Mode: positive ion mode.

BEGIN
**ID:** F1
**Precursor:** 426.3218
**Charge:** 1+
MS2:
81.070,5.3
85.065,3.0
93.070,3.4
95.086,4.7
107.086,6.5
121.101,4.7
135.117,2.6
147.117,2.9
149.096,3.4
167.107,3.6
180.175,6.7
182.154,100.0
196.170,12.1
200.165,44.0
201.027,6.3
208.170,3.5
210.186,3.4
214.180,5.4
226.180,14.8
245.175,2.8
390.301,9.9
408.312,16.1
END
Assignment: Composition C24H44NO5+; not identified further. RT = 594 s.
Assigned peaks: m/z 81.070 C6H9+ | m/z 95.086 C7H11+ | m/z 107.086 C8H11+ | m/z 121.101 C9H13+ | m/z 180.175 C12H22N+ | m/z 182.154 C11H20NO+ | m/z 196.170 C12H22NO+ | m/z 200.165 C11H22NO2+ | m/z 214.180 C12H24NO2+ | m/z 226.180 C13H24NO2+ | m/z 390.301 C24H40NO3+ | m/z 408.312 C24H42NO4+

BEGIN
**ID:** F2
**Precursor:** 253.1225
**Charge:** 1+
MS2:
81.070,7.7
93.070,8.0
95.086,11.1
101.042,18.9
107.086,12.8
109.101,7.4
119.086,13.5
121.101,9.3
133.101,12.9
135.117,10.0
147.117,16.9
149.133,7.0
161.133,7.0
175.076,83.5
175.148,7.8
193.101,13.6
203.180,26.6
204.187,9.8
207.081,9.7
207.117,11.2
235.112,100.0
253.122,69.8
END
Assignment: Ion C17H17O2+, likely [M+H]+ of C17H16O2; structure open. RT = 594 s.
Assigned peaks: m/z 81.070 C6H9+ | m/z 93.070 C7H9+ | m/z 95.086 C7H11+ | m/z 107.086 C8H11+ | m/z 119.086 C9H11+ | m/z 121.101 C9H13+ | m/z 133.101 C10H13+ | m/z 175.076 C11H11O2+ | m/z 193.101 C15H13+ | m/z 207.081 C15H11O+ | m/z 207.117 C16H15+ | m/z 235.112 C17H15O+ | m/z 253.122 precursor

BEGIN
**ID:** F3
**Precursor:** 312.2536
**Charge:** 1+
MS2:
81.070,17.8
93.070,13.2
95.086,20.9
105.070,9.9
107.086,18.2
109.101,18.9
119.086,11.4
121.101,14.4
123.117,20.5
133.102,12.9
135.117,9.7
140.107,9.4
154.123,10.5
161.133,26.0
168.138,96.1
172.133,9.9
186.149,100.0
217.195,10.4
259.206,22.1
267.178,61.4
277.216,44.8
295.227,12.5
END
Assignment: Composition C18H34NO3+; not identified further. RT = 596 s.
Assigned peaks: m/z 81.070 C6H9+ | m/z 93.070 C7H9+ | m/z 95.086 C7H11+ | m/z 105.070 C8H9+ | m/z 107.086 C8H11+ | m/z 109.101 C8H13+ | m/z 119.086 C9H11+ | m/z 121.101 C9H13+ | m/z 123.117 C9H15+ | m/z 133.102 C10H13+ | m/z 135.117 C10H15+ | m/z 154.123 C9H16NO+ | m/z 161.133 C12H17+ | m/z 168.138 C10H18NO+ | m/z 172.133 C9H18NO2+ | m/z 186.149 C10H20NO2+ | m/z 217.195 C16H25+ | m/z 259.206 C18H27O+ | m/z 277.216 C18H29O2+ | m/z 295.227 C18H31O3+

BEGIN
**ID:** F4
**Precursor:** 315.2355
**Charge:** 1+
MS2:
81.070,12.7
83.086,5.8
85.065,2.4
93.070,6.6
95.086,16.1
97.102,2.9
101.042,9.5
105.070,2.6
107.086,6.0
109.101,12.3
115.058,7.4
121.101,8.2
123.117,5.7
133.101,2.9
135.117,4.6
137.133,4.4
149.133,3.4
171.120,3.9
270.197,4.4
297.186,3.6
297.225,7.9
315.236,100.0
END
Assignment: The ion is best explained as C18H35O2S+. RT = 597 s.
Assigned peaks: m/z 81.070 C6H9+ | m/z 83.086 C6H11+ | m/z 85.065 C5H9O+ | m/z 93.070 C7H9+ | m/z 95.086 C7H11+ | m/z 97.102 C7H13+ | m/z 101.042 C5H9S+ | m/z 105.070 C8H9+ | m/z 107.086 C8H11+ | m/z 109.101 C8H13+ | m/z 115.058 C6H11S+ | m/z 121.101 C9H13+ | m/z 123.117 C9H15+ | m/z 133.101 C10H13+ | m/z 135.117 C10H15+ | m/z 137.133 C10H17+ | m/z 149.133 C11H17+ | m/z 171.120 C10H19S+ | m/z 297.225 C18H33OS+ | m/z 315.236 precursor

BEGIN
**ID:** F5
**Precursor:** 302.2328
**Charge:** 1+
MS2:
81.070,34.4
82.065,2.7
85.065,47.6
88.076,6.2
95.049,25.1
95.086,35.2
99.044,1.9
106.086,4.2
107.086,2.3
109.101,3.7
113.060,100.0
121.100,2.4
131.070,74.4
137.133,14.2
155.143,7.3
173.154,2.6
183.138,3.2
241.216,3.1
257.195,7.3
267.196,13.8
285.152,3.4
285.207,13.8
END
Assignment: Composition C16H32NO4+; not identified further. RT = 600 s.
Assigned peaks: m/z 81.070 C6H9+ | m/z 85.065 C5H9O+ | m/z 95.049 C6H7O+ | m/z 95.086 C7H11+ | m/z 113.060 C6H9O2+ | m/z 131.070 C6H11O3+ | m/z 137.133 C10H17+ | m/z 155.143 C10H19O+ | m/z 267.196 C16H27O3+ | m/z 285.207 C16H29O4+

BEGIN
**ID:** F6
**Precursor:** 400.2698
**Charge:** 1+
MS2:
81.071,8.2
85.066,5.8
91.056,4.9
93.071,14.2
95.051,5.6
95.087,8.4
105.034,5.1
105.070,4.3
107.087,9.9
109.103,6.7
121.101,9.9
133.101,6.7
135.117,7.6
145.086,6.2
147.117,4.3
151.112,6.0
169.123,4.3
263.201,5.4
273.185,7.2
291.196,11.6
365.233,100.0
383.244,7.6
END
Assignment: Ion C21H38NO6+, likely [M+NH4]+ of C21H34O6; structure open. RT = 601 s.
Assigned peaks: m/z 105.034 C7H5O+ | m/z 105.070 C8H9+ | m/z 121.101 C9H13+ | m/z 133.101 C10H13+ | m/z 135.117 C10H15+ | m/z 145.086 C7H13O3+ | m/z 147.117 C11H15+ | m/z 151.112 C10H15O+ | m/z 169.123 C10H17O2+ | m/z 263.201 C17H27O2+ | m/z 273.185 C18H25O2+ | m/z 291.196 C18H27O3+ | m/z 365.233 C21H33O5+ | m/z 383.244 C21H35O6+

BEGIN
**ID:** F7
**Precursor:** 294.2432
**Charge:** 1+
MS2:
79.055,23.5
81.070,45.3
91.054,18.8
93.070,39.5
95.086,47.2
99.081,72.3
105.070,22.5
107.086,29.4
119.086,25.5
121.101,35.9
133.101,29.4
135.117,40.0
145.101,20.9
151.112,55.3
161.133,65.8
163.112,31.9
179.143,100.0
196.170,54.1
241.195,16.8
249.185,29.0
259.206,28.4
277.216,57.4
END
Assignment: Composition C18H32NO2+; not identified further. RT = 602 s.
Assigned peaks: m/z 79.055 C6H7+ | m/z 81.070 C6H9+ | m/z 91.054 C7H7+ | m/z 93.070 C7H9+ | m/z 95.086 C7H11+ | m/z 99.081 C6H11O+ | m/z 105.070 C8H9+ | m/z 107.086 C8H11+ | m/z 119.086 C9H11+ | m/z 121.101 C9H13+ | m/z 133.101 C10H13+ | m/z 135.117 C10H15+ | m/z 145.101 C11H13+ | m/z 151.112 C10H15O+ | m/z 161.133 C12H17+ | m/z 163.112 C11H15O+ | m/z 179.143 C12H19O+ | m/z 196.170 C12H22NO+ | m/z 241.195 C18H25+ | m/z 249.185 C16H25O2+ | m/z 259.206 C18H27O+ | m/z 277.216 C18H29O2+

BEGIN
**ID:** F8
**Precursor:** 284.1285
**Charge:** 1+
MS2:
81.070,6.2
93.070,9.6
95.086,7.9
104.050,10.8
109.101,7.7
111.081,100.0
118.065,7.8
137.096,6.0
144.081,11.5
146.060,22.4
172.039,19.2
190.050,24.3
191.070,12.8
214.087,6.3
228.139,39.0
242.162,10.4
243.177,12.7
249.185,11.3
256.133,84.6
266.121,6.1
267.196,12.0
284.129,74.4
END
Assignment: Composition C17H18NO3+; not identified further. RT = 602 s.
Assigned peaks: m/z 81.070 C6H9+ | m/z 93.070 C7H9+ | m/z 95.086 C7H11+ | m/z 104.050 C7H6N+ | m/z 109.101 C8H13+ | m/z 111.081 C7H11O+ | m/z 118.065 C8H8N+ | m/z 137.096 C9H13O+ | m/z 144.081 C10H10N+ | m/z 146.060 C9H8NO+ | m/z 172.039 C10H6NO2+ | m/z 190.050 C10H8NO3+ | m/z 191.070 C11H11O3+ | m/z 214.087 C13H12NO2+ | m/z 228.139 C15H18NO+ | m/z 256.133 C16H18NO2+ | m/z 284.129 precursor

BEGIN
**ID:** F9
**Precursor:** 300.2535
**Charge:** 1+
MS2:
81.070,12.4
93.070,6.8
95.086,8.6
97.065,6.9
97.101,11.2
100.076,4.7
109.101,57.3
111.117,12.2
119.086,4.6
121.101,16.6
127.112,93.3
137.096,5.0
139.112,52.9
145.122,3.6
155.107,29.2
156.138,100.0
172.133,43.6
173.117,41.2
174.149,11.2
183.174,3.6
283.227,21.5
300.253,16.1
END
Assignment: Composition C17H34NO3+; not identified further. RT = 606 s.
Assigned peaks: m/z 81.070 C6H9+ | m/z 93.070 C7H9+ | m/z 95.086 C7H11+ | m/z 97.065 C6H9O+ | m/z 97.101 C7H13+ | m/z 100.076 C5H10NO+ | m/z 109.101 C8H13+ | m/z 111.117 C8H15+ | m/z 119.086 C9H11+ | m/z 121.101 C9H13+ | m/z 127.112 C8H15O+ | m/z 137.096 C9H13O+ | m/z 139.112 C9H15O+ | m/z 155.107 C9H15O2+ | m/z 156.138 C9H18NO+ | m/z 172.133 C9H18NO2+ | m/z 173.117 C9H17O3+ | m/z 174.149 C9H20NO2+ | m/z 283.227 C17H31O3+ | m/z 300.253 precursor

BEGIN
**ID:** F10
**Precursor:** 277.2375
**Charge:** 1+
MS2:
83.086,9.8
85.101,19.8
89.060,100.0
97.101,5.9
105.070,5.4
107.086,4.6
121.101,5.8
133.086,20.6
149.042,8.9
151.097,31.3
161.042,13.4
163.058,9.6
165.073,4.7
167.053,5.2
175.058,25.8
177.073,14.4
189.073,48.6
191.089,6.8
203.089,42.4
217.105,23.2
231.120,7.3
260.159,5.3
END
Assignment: Ion C15H33O4+, likely [M+H]+ of C15H32O4; structure open. RT = 606 s.
Assigned peaks: m/z 83.086 C6H11+ | m/z 85.101 C6H13+ | m/z 97.101 C7H13+ | m/z 105.070 C8H9+ | m/z 107.086 C8H11+ | m/z 121.101 C9H13+ | m/z 151.097 C6H15O4+
Possible structures for C15H32O4 [M+H]+ (probability): 2-[2-(2-nonoxyethoxy)ethoxy]ethanol, CCCCCCCCCOCCOCCOCCO 15% | other 85%

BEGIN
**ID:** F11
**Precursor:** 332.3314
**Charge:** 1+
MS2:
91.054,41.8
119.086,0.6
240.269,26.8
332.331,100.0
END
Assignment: Benzyl-dimethyl-tetradecylammonium, CCCCCCCCCCCCCC[N+](C)(C)Cc1ccccc1 or a close isomer (C23H42N, [M]+). Class: Benzene and substituted derivatives. RT = 607 s.
Assigned peaks: m/z 91.054 C7H7+ | m/z 240.269 C16H34N+ | m/z 332.331 precursor
Possible structures for C23H42N [M]+ (probability): Benzyl-dimethyl-tetradecylammonium, CCCCCCCCCCCCCC[N+](C)(C)Cc1ccccc1 99% | other 1%

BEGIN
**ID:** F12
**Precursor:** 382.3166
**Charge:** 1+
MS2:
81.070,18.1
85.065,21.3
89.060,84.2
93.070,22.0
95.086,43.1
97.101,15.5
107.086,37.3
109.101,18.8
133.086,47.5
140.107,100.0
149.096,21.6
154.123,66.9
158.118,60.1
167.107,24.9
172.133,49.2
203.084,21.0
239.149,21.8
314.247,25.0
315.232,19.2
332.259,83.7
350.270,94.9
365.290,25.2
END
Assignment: Composition C19H44NO6+; not identified further. Class: Organooxygen compounds. RT = 608 s.
Assigned peaks: m/z 81.070 C6H9+ | m/z 85.065 C5H9O+ | m/z 89.060 C4H9O2+ | m/z 93.070 C7H9+ | m/z 95.086 C7H11+ | m/z 97.101 C7H13+ | m/z 107.086 C8H11+ | m/z 109.101 C8H13+ | m/z 133.086 C6H13O3+ | m/z 149.096 C10H13O+ | m/z 154.123 C9H16NO+ | m/z 158.118 C8H16NO2+ | m/z 167.107 C10H15O2+ | m/z 172.133 C9H18NO2+ | m/z 239.149 C10H23O6+ | m/z 365.290 C19H41O6+

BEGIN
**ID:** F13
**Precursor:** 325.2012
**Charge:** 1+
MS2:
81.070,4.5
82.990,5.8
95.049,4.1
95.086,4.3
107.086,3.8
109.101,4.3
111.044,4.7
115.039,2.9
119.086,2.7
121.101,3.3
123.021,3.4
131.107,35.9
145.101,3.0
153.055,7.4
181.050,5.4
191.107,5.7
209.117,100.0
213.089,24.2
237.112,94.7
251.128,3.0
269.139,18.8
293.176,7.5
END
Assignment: Ion C18H29O5+, likely [M+H]+ of C18H28O5; structure open. RT = 611 s.
Assigned peaks: m/z 81.070 C6H9+ | m/z 95.049 C6H7O+ | m/z 95.086 C7H11+ | m/z 109.101 C8H13+ | m/z 111.044 C6H7O2+ | m/z 131.107 C7H15O2+ | m/z 153.055 C8H9O3+ | m/z 181.050 C9H9O4+ | m/z 191.107 C12H15O2+ | m/z 209.117 C12H17O3+ | m/z 237.112 C13H17O4+ | m/z 269.139 C14H21O5+ | m/z 293.176 C17H25O4+

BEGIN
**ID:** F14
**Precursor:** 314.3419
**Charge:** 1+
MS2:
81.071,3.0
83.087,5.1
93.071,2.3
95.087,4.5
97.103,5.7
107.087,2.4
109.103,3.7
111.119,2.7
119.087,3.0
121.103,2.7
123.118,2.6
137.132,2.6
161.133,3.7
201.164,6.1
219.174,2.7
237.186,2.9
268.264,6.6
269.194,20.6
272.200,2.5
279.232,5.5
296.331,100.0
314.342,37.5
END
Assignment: Ion C20H44NO+, likely [M+H]+ of C20H43NO; structure open. RT = 611 s.
Assigned peaks: m/z 296.331 C20H42N+ | m/z 314.342 precursor
Possible structures for C20H43NO [M+H]+ (probability): Paecilaminol, CCC(C)CC(C)CCCCCCCCCCC(O)C(C)N 29% | 3-amino-2-methylnonadecan-4-ol, CCCCCCCCCCCCCCCC(O)C(N)C(C)C 12% | other 59%

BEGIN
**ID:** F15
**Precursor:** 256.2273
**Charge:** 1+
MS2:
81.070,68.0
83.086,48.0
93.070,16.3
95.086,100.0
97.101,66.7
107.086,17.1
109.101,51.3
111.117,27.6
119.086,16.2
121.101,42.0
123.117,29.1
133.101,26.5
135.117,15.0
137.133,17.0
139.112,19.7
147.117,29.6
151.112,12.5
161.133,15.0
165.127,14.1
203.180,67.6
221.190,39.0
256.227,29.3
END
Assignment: Composition C15H30NO2+; not identified further. RT = 612 s.
Assigned peaks: m/z 81.070 C6H9+ | m/z 83.086 C6H11+ | m/z 93.070 C7H9+ | m/z 95.086 C7H11+ | m/z 97.101 C7H13+ | m/z 107.086 C8H11+ | m/z 109.101 C8H13+ | m/z 111.117 C8H15+ | m/z 119.086 C9H11+ | m/z 121.101 C9H13+ | m/z 123.117 C9H15+ | m/z 133.101 C10H13+ | m/z 135.117 C10H15+ | m/z 137.133 C10H17+ | m/z 139.112 C9H15O+ | m/z 161.133 C12H17+ | m/z 203.180 C15H23+ | m/z 221.190 C15H25O+ | m/z 256.227 precursor

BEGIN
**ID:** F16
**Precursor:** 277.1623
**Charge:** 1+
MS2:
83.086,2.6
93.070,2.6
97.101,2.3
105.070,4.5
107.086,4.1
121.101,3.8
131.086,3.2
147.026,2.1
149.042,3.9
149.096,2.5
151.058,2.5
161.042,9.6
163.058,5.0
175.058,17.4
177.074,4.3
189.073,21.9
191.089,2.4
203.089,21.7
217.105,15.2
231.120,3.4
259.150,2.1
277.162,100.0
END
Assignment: Composition C17H25OS+; not identified further. RT = 614 s.
Assigned peaks: m/z 83.086 C6H11+ | m/z 93.070 C7H9+ | m/z 97.101 C7H13+ | m/z 105.070 C8H9+ | m/z 107.086 C8H11+ | m/z 121.101 C9H13+ | m/z 131.086 C10H11+ | m/z 147.026 C9H7S+ | m/z 149.042 C9H9S+ | m/z 149.096 C10H13O+ | m/z 151.058 C9H11S+ | m/z 161.042 C10H9S+ | m/z 163.058 C10H11S+ | m/z 175.058 C11H11S+ | m/z 177.074 C11H13S+ | m/z 189.073 C12H13S+ | m/z 191.089 C12H15S+ | m/z 203.089 C13H15S+ | m/z 217.105 C14H17S+ | m/z 231.120 C15H19S+ | m/z 277.162 precursor

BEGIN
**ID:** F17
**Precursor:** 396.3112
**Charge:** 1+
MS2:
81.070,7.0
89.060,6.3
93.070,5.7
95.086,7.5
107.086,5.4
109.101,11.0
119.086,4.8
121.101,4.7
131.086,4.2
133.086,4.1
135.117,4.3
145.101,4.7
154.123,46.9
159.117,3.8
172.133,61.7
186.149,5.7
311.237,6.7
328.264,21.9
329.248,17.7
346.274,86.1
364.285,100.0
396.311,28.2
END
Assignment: Composition C23H42NO4+; not identified further. RT = 617 s.
Assigned peaks: m/z 81.070 C6H9+ | m/z 93.070 C7H9+ | m/z 95.086 C7H11+ | m/z 107.086 C8H11+ | m/z 109.101 C8H13+ | m/z 119.086 C9H11+ | m/z 121.101 C9H13+ | m/z 131.086 C10H11+ | m/z 135.117 C10H15+ | m/z 145.101 C11H13+ | m/z 154.123 C9H16NO+ | m/z 172.133 C9H18NO2+ | m/z 186.149 C10H20NO2+ | m/z 311.237 C22H31O+ | m/z 328.264 C22H34NO+ | m/z 329.248 C22H33O2+ | m/z 346.274 C22H36NO2+ | m/z 364.285 C22H38NO3+ | m/z 396.311 precursor

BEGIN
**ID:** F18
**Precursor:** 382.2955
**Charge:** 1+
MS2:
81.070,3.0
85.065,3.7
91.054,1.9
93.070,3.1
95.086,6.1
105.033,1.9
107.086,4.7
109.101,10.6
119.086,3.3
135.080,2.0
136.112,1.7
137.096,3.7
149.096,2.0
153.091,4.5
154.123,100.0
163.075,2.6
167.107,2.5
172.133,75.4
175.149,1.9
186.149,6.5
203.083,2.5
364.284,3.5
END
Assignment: Composition C22H40NO4+; not identified further. RT = 617 s.
Assigned peaks: m/z 95.086 C7H11+ | m/z 107.086 C8H11+ | m/z 109.101 C8H13+ | m/z 153.091 C9H13O2+ | m/z 154.123 C9H16NO+ | m/z 172.133 C9H18NO2+ | m/z 186.149 C10H20NO2+

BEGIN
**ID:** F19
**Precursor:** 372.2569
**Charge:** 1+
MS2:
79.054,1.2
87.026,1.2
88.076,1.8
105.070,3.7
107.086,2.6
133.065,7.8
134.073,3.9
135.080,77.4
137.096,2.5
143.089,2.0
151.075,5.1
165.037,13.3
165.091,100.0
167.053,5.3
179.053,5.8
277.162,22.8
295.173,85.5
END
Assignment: Ion formula probably C20H38NO3S+. RT = 619 s.
Assigned peaks: m/z 133.065 C9H9O+ | m/z 135.080 C9H11O+ | m/z 151.075 C9H11O2+ | m/z 165.037 C9H9OS+ | m/z 165.091 C10H13O2+ | m/z 167.053 C9H11OS+ | m/z 179.053 C10H11OS+ | m/z 277.162 C17H25OS+ | m/z 295.173 C17H27O2S+

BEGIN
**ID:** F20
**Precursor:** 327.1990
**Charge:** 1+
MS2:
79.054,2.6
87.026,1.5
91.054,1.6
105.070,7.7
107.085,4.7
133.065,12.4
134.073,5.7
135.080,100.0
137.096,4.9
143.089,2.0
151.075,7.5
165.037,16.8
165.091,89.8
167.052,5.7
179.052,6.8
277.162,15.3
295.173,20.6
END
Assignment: Composition C18H31O3S+; not identified further. RT = 619 s.
Assigned peaks: m/z 105.070 C8H9+ | m/z 107.085 C8H11+ | m/z 133.065 C9H9O+ | m/z 135.080 C9H11O+ | m/z 137.096 C9H13O+ | m/z 151.075 C9H11O2+ | m/z 165.037 C9H9OS+ | m/z 165.091 C10H13O2+ | m/z 167.052 C9H11OS+ | m/z 179.052 C10H11OS+ | m/z 277.162 C17H25OS+ | m/z 295.173 C17H27O2S+

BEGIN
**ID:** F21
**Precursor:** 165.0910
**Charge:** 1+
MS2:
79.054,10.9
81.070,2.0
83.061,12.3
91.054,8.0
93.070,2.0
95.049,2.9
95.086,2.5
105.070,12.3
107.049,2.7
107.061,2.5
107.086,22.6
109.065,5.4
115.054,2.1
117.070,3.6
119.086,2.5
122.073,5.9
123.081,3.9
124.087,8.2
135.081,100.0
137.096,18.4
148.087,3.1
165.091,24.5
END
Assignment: Composition C10H13O2+; not identified further. May be an in-source fragment of F19. RT = 620 s.
Assigned peaks: m/z 79.054 C6H7+ | m/z 91.054 C7H7+ | m/z 105.070 C8H9+ | m/z 107.086 C8H11+ | m/z 109.065 C7H9O+ | m/z 135.081 C9H11O+ | m/z 137.096 C9H13O+ | m/z 165.091 precursor

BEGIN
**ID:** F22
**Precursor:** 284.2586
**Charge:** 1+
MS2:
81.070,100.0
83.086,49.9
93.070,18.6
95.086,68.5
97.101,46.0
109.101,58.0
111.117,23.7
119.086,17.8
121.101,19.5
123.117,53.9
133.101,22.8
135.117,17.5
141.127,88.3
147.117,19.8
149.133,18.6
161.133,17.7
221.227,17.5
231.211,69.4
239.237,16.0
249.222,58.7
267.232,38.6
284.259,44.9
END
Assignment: Composition C17H34NO2+; not identified further. RT = 620 s.
Assigned peaks: m/z 81.070 C6H9+ | m/z 83.086 C6H11+ | m/z 93.070 C7H9+ | m/z 95.086 C7H11+ | m/z 97.101 C7H13+ | m/z 109.101 C8H13+ | m/z 111.117 C8H15+ | m/z 119.086 C9H11+ | m/z 121.101 C9H13+ | m/z 123.117 C9H15+ | m/z 133.101 C10H13+ | m/z 135.117 C10H15+ | m/z 141.127 C9H17O+ | m/z 147.117 C11H15+ | m/z 149.133 C11H17+ | m/z 221.227 C16H29+ | m/z 231.211 C17H27+ | m/z 239.237 C16H31O+ | m/z 249.222 C17H29O+ | m/z 267.232 C17H31O2+ | m/z 284.259 precursor

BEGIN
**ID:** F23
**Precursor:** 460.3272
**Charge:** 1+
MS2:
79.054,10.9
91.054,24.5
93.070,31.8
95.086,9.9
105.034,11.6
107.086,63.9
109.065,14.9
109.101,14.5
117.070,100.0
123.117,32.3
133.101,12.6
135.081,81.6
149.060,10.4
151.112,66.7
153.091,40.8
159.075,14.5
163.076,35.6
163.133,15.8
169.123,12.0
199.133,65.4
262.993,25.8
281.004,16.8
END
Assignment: Ion C24H46NO7+, likely [M+NH4]+ of C24H42O7; structure open. RT = 622 s.
Assigned peaks: m/z 79.054 C6H7+ | m/z 91.054 C7H7+ | m/z 93.070 C7H9+ | m/z 95.086 C7H11+ | m/z 105.034 C7H5O+ | m/z 107.086 C8H11+ | m/z 109.065 C7H9O+ | m/z 109.101 C8H13+ | m/z 117.070 C9H9+ | m/z 123.117 C9H15+ | m/z 133.101 C10H13+ | m/z 135.081 C9H11O+ | m/z 149.060 C9H9O2+ | m/z 151.112 C10H15O+ | m/z 153.091 C9H13O2+ | m/z 163.076 C10H11O2+ | m/z 163.133 C8H19O3+ | m/z 169.123 C10H17O2+ | m/z 199.133 C11H19O3+

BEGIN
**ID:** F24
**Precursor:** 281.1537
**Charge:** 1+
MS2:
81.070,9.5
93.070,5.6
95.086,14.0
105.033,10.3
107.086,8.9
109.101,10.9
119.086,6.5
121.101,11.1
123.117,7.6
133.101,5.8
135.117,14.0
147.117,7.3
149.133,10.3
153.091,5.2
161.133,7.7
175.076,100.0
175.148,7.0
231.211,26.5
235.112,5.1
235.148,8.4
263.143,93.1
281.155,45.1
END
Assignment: Composition C19H21O2+; not identified further. RT = 623 s.
Assigned peaks: m/z 81.070 C6H9+ | m/z 93.070 C7H9+ | m/z 95.086 C7H11+ | m/z 105.033 C7H5O+ | m/z 107.086 C8H11+ | m/z 109.101 C8H13+ | m/z 119.086 C9H11+ | m/z 121.101 C9H13+ | m/z 123.117 C9H15+ | m/z 133.101 C10H13+ | m/z 135.117 C10H15+ | m/z 147.117 C11H15+ | m/z 149.133 C11H17+ | m/z 153.091 C9H13O2+ | m/z 161.133 C12H17+ | m/z 175.076 C11H11O2+ | m/z 235.112 C17H15O+ | m/z 235.148 C18H19+ | m/z 263.143 C19H19O+ | m/z 281.155 precursor

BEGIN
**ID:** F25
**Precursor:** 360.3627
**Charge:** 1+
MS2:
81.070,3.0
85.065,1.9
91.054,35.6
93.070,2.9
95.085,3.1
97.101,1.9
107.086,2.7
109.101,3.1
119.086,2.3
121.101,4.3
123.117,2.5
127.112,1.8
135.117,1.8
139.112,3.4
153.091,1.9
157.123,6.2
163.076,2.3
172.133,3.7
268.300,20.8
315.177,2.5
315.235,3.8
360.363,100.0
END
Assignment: Composition C25H46N+; not identified further. Class: Benzene and substituted derivatives. RT = 625 s.
Assigned peaks: m/z 81.070 C6H9+ | m/z 91.054 C7H7+ | m/z 93.070 C7H9+ | m/z 95.085 C7H11+ | m/z 97.101 C7H13+ | m/z 107.086 C8H11+ | m/z 109.101 C8H13+ | m/z 119.086 C9H11+ | m/z 121.101 C9H13+ | m/z 123.117 C9H15+ | m/z 135.117 C10H15+ | m/z 268.300 C18H38N+ | m/z 360.363 precursor

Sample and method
Source given for the study: environmental samples
Mass spectrometer: Q Exactive
Preparation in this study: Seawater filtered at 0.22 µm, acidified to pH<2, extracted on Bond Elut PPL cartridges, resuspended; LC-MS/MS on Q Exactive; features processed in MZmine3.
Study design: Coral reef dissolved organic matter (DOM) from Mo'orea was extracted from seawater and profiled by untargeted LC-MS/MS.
Setting: coral reef, Mo'orea
Method: Q Exactive LC-MS/MS, PPL extract
Material: seawater DOM (PPL extract)
Title: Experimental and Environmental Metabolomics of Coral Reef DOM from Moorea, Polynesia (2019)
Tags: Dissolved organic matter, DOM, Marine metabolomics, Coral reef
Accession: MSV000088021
